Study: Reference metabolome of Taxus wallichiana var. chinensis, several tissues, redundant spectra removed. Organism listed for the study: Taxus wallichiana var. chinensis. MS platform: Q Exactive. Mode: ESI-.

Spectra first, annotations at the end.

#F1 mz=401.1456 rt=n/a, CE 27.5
59.014 : 6 <C2H3O2->
71.014 : 4 <C3H3O2->
101.024 : 4 <C4H5O3->
121.030 : 100 <C7H5O2->
135.045 : 18 <C8H7O2->
#F2 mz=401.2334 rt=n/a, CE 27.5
57.035 : 1 <C3H5O->
81.035 : 14 <C5H5O->
83.014 : 1 <C4H3O2->
121.029 : 2 <C7H5O2->
122.037 : 1
125.024 : 22 <C6H5O3->
151.004 : 2
275.201 : 3 <C18H27O2->
297.222 : 2 <C21H29O->
301.217 : 4 <C20H29O2->
315.232 : 4
317.211 : 1
357.243 : 14 <C23H33O3->
383.223 : 1 <C24H31O4->
401.234 : 100 <C24H33O5- (precursor)>
#F3 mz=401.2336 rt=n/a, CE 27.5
81.035 : 7 <C5H5O->
121.029 : 6 <C7H5O2->
122.037 : 2 <C7H6O2-•>
125.024 : 10 <C6H5O3->
162.033 : 1 <C9H6O3-•>
166.028 : 1 <C8H6O4-•>
179.035 : 2 <C9H7O4->
235.097 : 1 <C13H15O4->
273.187 : 3 <C18H25O2->
327.234 : 11 <C22H31O2->
371.221 : 2
401.234 : 100 <C24H33O5- (precursor)>
#F4 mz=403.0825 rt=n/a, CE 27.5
93.034 : 9 <C6H5O->
117.035 : 21 <C8H5O->
137.024 : 4 <C7H5O3->
159.045 : 16 <C10H7O2->
173.061 : 4 <C11H9O2->
197.061 : 33 <C13H9O2->
199.041 : 8 <C12H7O3->
203.034 : 5 <C11H7O4->
241.051 : 100 <C14H9O4->
265.050 : 23 <C16H9O4->
267.030 : 7
283.061 : 29 <C16H11O5->
309.044 : 7
403.083 : 91 <C23H15O7- (precursor)>
#F5 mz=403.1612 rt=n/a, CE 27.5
59.014 : 71 <C2H3O2->
71.014 : 24 <C3H3O2->
73.030 : 14 <C3H5O2->
85.030 : 7 <C4H5O2->
89.024 : 16 <C3H5O3->
101.024 : 26 <C4H5O3->
113.025 : 6 <C5H5O3->
161.046 : 4 <C6H9O5->
166.064 : 6
181.087 : 47 <C10H13O3->
343.140 : 100 <C16H23O8->
403.157 : 8 <C18H27O10- (precursor)>
#F6 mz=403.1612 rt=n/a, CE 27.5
59.014 : 100 <C2H3O2->
71.014 : 5 <C3H3O2->
89.024 : 12 <C3H5O3->
#F7 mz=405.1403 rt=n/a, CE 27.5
59.014 : 100 <C2H3O2->
96.970 : 13
111.020 : 5
135.045 : 4 <C8H7O2->
150.032 : 67 <C8H6O3-•>
165.056 : 65 <C9H9O3->
183.067 : 45 <C9H11O4->
#F8 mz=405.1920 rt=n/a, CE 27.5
59.014 : 100 <C2H3O2->
71.014 : 6 <C3H3O2->
109.066 : 15 <C7H9O->
123.082 : 15 <C8H11O->
149.061 : 6 <C9H9O2->
211.134 : 8 <C12H19O3->
241.161 : 20 <C17H21O->
283.170 : 17 <C19H23O2->
301.180 : 31 <C19H25O3->
343.248 : 9
345.170 : 57 <C20H25O5->
345.228 : 15
405.193 : 74 <C22H29O7- (precursor)>

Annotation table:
F1 (401.1456): Ion C18H25O10-, likely [M-H]- of C18H26O10; structure open. Class: Fatty Acyls.
Ranked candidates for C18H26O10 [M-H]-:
  CC(O)(COC1OC(COC(=O)c2ccccc2)C(O)C(O)C1O)C(O)CO (in silico), p=0.19
  none of these, p=0.81
F2 (401.2334): Ion C24H33O5-, likely [M-H]- of C24H34O5; structure open.
Ranked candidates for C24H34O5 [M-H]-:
  CCCCCC=CC=CC(O)CC=CCCCCC(=O)c1c(O)cc(O)cc1O, p=0.22
  O=C(CCCCCCCC=CCC=CCC=CCCO)c1c(O)cc(O)cc1O (in silico), p=0.04
  none of these, p=0.74
F3 (401.2336): Ion C24H33O5-, likely [M-H]- of C24H34O5; structure open.
Ranked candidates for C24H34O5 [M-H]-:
  O=C(CCCCCCCC=CCC=CCC=CCCO)c1c(O)cc(O)cc1O (in silico), p=0.16
  none of these, p=0.84
F4 (403.0825): Level 4: C23H16O7 | [M-H]-.
F5 (403.1612): Composition C18H27O10-; not identified further.
F6 (403.1612): Composition C18H27O10-; not identified further.
F7 (405.1403): Composition C17H25O11-; not identified further. Class: Prenol lipids.
F8 (405.1920): Composition C22H29O7-; not identified further.
